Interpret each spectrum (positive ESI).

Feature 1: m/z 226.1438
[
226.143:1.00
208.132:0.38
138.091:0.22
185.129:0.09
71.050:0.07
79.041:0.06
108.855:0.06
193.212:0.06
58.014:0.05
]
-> Ion C12H20NO3+, likely [M+H]+ of C12H19NO3; structure open. Confidence 0.94. Elutes at 38.9 min.
Peak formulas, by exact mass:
71.050: C4H7O+
138.091: C8H12NO+ loss of C4H8O2
208.132: C12H18NO2+ loss of H2O
226.143: C12H20NO3+ precursor

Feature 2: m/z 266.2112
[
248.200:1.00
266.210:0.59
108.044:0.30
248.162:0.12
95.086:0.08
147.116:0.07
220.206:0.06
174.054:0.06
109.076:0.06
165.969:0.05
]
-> Ion C16H28NO2+, likely [M+H]+ of C16H27NO2; structure open. Confidence 0.75. Elutes at 38.9 min.
Peak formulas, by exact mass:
95.086: C7H11+
108.044: C6H6NO+
147.116: C11H15+
220.206: C15H26N+ loss of CH2O2
248.200: C16H26NO+ loss of H2O
266.210: C16H28NO2+ precursor

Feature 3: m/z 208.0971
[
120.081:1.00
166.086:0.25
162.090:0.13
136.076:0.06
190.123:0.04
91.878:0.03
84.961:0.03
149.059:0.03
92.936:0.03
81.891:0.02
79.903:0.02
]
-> Putatively N-acetylphenylalanine (C11H13NO3, [M+H]+): CC(=O)NC(Cc1ccccc1)C(=O)O. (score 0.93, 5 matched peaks). Elutes at 39.0 min.
Peak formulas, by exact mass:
120.081: C8H10N+ phenylalanine immonium
149.059: C9H9O2+ loss of C2H5NO
162.090: C10H12NO+ loss of CH2O2
166.086: C9H12NO2+ loss of C2H2O

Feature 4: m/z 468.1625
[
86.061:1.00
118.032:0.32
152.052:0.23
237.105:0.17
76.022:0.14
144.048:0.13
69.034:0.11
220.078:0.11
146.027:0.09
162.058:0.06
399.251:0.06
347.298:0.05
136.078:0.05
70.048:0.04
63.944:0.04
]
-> Not annotated. Elutes at 39.0 min.

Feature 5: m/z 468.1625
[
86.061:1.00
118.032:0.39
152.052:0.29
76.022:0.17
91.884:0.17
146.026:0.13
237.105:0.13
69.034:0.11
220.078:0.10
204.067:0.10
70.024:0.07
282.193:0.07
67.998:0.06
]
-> Unassigned. Elutes at 39.1 min.

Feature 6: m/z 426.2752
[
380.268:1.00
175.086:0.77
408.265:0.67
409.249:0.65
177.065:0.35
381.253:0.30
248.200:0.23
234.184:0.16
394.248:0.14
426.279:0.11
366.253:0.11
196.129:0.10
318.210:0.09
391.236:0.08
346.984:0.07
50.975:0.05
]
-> Composition C25H36N3O3+; not identified further. Confidence 1.00. Elutes at 39.1 min.
Peak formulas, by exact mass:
175.086: C10H11N2O+
177.065: C9H9N2O2+
234.184: C15H24NO+
248.200: C16H26NO+
366.253: C23H32N3O+ loss of C2H4O2
380.268: C24H34N3O+ loss of CH2O2
381.253: C24H33N2O2+ loss of CH3NO
391.236: C25H31N2O2+ loss of H2O + NH3
394.248: C24H32N3O2+ loss of CH4O
408.265: C25H34N3O2+ loss of H2O
409.249: C25H33N2O3+ loss of NH3
426.279: C25H36N3O3+ precursor

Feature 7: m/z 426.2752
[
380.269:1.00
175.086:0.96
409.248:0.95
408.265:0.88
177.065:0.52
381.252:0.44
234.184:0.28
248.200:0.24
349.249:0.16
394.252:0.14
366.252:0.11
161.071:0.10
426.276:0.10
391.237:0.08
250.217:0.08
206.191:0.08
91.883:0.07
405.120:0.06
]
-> Composition C25H36N3O3+; not identified further. Confidence 1.00. Elutes at 39.1 min.
Peak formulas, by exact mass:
161.071: C9H9N2O+
175.086: C10H11N2O+
177.065: C9H9N2O2+
206.191: C14H24N+
234.184: C15H24NO+
248.200: C16H26NO+
250.217: C16H28NO+
366.252: C23H32N3O+ loss of C2H4O2
380.269: C24H34N3O+ loss of CH2O2
381.252: C24H33N2O2+ loss of CH3NO
391.237: C25H31N2O2+ loss of H2O + NH3
394.252: C24H32N3O2+ loss of CH4O
408.265: C25H34N3O2+ loss of H2O
409.248: C25H33N2O3+ loss of NH3
426.276: C25H36N3O3+ precursor

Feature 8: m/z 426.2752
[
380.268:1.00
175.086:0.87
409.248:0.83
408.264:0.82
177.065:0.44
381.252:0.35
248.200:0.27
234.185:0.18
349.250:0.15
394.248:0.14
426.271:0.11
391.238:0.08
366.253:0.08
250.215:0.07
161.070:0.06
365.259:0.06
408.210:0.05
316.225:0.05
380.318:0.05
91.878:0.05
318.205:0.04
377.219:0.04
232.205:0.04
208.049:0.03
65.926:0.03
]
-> Composition C25H36N3O3+; not identified further. Confidence 1.00. Elutes at 39.2 min.
Peak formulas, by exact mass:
161.070: C9H9N2O+
175.086: C10H11N2O+
177.065: C9H9N2O2+
234.185: C15H24NO+
248.200: C16H26NO+
250.215: C16H28NO+
316.225: C20H30NO2+
318.205: C19H28NO3+
365.259: C24H33N2O+ loss of CH3NO2
366.253: C23H32N3O+ loss of C2H4O2
377.219: C24H29N2O2+ loss of CH7NO
380.268: C24H34N3O+ loss of CH2O2
381.252: C24H33N2O2+ loss of CH3NO
391.238: C25H31N2O2+ loss of H2O + NH3
394.248: C24H32N3O2+ loss of CH4O
408.264: C25H34N3O2+ loss of H2O
409.248: C25H33N2O3+ loss of NH3
426.271: C25H36N3O3+ precursor

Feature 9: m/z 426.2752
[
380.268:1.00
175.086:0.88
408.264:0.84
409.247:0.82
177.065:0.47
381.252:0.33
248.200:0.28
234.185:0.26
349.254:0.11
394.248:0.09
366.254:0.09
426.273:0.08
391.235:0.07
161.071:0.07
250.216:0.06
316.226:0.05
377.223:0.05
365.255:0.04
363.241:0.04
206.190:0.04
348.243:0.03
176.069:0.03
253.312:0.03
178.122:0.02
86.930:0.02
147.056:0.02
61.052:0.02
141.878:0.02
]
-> Composition C25H36N3O3+; not identified further. Confidence 1.00. Elutes at 39.2 min.
Peak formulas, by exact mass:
161.071: C9H9N2O+
175.086: C10H11N2O+
177.065: C9H9N2O2+
234.185: C15H24NO+
248.200: C16H26NO+
250.216: C16H28NO+
316.226: C20H30NO2+
365.255: C24H33N2O+ loss of CH3NO2
366.254: C23H32N3O+ loss of C2H4O2
377.223: C24H29N2O2+ loss of CH7NO
380.268: C24H34N3O+ loss of CH2O2
381.252: C24H33N2O2+ loss of CH3NO
391.235: C25H31N2O2+ loss of H2O + NH3
394.248: C24H32N3O2+ loss of CH4O
408.264: C25H34N3O2+ loss of H2O
409.247: C25H33N2O3+ loss of NH3
426.273: C25H36N3O3+ precursor

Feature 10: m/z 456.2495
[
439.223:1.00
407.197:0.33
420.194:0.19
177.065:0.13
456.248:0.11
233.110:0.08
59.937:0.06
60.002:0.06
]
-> Composition C25H34N3O5+; not identified further. Confidence 0.98. Elutes at 39.2 min.
Peak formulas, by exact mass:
177.065: C9H9N2O2+
407.197: C24H27N2O4+ loss of CH7NO
439.223: C25H31N2O5+ loss of NH3
456.248: C25H34N3O5+ precursor
Candidates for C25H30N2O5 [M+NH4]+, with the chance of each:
CCOc1ccc(-n2c(C)cc(C=C3C(=O)N(CCOC)C(C)=C3C(=O)OC)c2C)cc1, p=0.11
not listed, p=0.89

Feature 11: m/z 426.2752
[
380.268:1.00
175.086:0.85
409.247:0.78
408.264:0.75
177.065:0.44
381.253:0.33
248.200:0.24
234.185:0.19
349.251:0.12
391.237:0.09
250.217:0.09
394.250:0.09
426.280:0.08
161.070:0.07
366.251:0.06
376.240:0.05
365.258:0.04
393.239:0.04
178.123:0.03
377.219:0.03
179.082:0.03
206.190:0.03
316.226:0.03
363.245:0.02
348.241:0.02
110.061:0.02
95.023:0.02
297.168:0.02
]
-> Composition C25H36N3O3+; not identified further. Confidence 1.00. Elutes at 39.2 min.
Peak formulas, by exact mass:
161.070: C9H9N2O+
175.086: C10H11N2O+
177.065: C9H9N2O2+
234.185: C15H24NO+
248.200: C16H26NO+
250.217: C16H28NO+
365.258: C24H33N2O+ loss of CH3NO2
366.251: C23H32N3O+ loss of C2H4O2
376.240: C24H30N3O+ loss of CH6O2
380.268: C24H34N3O+ loss of CH2O2
381.253: C24H33N2O2+ loss of CH3NO
391.237: C25H31N2O2+ loss of H2O + NH3
394.250: C24H32N3O2+ loss of CH4O
408.264: C25H34N3O2+ loss of H2O
409.247: C25H33N2O3+ loss of NH3

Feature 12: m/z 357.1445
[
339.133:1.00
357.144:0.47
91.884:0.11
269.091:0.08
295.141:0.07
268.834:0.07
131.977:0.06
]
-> Not annotated. Elutes at 39.2 min.

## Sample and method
Source: Streptomyces coelicolor
MS platform: Diones UltiMate 3000
Preparation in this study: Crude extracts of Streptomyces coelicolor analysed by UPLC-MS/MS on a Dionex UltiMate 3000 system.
Title: Streptomyces data August 2019
MassIVE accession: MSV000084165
